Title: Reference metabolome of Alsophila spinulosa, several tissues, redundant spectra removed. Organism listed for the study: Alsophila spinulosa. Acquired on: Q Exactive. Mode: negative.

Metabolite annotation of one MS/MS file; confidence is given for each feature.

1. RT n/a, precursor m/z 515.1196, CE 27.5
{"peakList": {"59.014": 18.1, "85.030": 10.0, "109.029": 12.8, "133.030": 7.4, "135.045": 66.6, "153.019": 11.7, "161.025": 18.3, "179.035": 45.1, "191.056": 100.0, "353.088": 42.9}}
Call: Putatively Isochlorogenic acid A (C25H24O12, [M-H]-): O=C(C=Cc1ccc(O)c(O)c1)OC1CC(O)(C(=O)O)CC(OC(=O)C=Cc2ccc(O)c(O)c2)C1O The spectrum does not separate it from Cynarin (O=C(C=Cc1ccc(O)c(O)c1)OC1CC(OC(=O)C=Cc2ccc(O)c(O)c2)(C(=O)O)CC(O)C1O). (Organooxygen compounds).
Peaks: 353.088 C16H17O9-; 191.056 C7H11O6-; 179.035 C9H7O4-; 161.025 C9H5O3-; 135.045 C8H7O2-; 133.030 C8H5O2-; 109.029 C6H5O2-; 85.030 C4H5O2-; 59.014 C2H3O2-

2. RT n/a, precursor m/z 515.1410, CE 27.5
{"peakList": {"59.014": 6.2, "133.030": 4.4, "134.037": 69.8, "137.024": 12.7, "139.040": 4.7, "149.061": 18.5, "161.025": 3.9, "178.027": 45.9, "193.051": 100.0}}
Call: The ion is C22H27O14-. Confidence 0.99.
Peaks: 193.051 C10H9O4-; 178.027 C9H6O4-•; 149.061 C9H9O2-; 139.040 C7H7O3-; 137.024 C7H5O3-; 134.037 C8H6O2-•; 133.030 C8H5O2-; 59.014 C2H3O2-

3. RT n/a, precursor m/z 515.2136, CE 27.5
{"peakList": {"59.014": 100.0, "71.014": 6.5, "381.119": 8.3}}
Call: The ion is C24H35O12-. Confidence 0.90.
Peaks: 381.119 C18H21O9-; 71.014 C3H3O2-; 59.014 C2H3O2-

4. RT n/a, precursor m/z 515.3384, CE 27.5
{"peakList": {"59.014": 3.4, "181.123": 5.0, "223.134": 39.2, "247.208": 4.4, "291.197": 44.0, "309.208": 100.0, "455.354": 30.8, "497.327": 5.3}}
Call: The ion is C31H47O6-. Confidence 0.91.
Peaks: 497.327 C31H45O5- (H2O lost); 309.208 C18H29O4-; 291.197 C18H27O3-; 247.208 C17H27O-; 223.134 C13H19O3-; 181.123 C11H17O2-

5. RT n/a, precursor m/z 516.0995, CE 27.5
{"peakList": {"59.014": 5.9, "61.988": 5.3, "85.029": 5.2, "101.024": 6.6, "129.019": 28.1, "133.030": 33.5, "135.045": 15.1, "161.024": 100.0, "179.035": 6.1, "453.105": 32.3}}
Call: Formula only (level 4): C20H23NO15, [M-H]-.
Peaks: 179.035 C9H7O4-; 161.024 C9H5O3-; 135.045 C8H7O2-; 133.030 C8H5O2-; 129.019 C5H5O4-; 101.024 C4H5O3-; 85.029 C4H5O2-; 59.014 C2H3O2-

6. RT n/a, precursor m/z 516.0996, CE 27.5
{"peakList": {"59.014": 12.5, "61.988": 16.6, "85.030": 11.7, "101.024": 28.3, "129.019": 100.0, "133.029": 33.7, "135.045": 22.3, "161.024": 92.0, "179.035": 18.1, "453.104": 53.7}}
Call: Level 4: C20H22NO15-.
Peaks: 179.035 C9H7O4-; 161.024 C9H5O3-; 135.045 C8H7O2-; 133.029 C8H5O2-; 129.019 C5H5O4-; 101.024 C4H5O3-; 85.030 C4H5O2-; 59.014 C2H3O2-

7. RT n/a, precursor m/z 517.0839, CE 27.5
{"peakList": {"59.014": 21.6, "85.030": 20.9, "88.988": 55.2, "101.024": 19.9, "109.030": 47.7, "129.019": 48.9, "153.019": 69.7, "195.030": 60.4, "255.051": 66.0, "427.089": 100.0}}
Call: Best formula C20H22O16 as [M-H]-; not identified further.
Peaks: 427.089 C18H19O12- (C2H2O4 lost); 255.051 C11H11O7-; 195.030 C9H7O5-; 153.019 C7H5O4-; 129.019 C5H5O4-; 109.030 C6H5O2-; 101.024 C4H5O3-; 88.988 C2HO4-; 85.030 C4H5O2-; 59.014 C2H3O2-

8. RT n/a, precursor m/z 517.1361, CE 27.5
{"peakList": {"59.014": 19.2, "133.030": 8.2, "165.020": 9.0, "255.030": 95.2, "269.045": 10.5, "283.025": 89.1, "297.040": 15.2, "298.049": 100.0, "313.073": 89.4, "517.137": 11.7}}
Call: Likely formula C25H26O12 ([M-H]-, ion C25H25O12-). Likely class: Flavonoids. Confidence 0.98.
Peaks: 517.137 C25H25O12- precursor; 313.073 C17H13O6-; 298.049 C16H10O6-•; 297.040 C16H9O6-; 269.045 C15H9O5-; 165.020 C8H5O4-; 133.030 C8H5O2-; 59.014 C2H3O2-
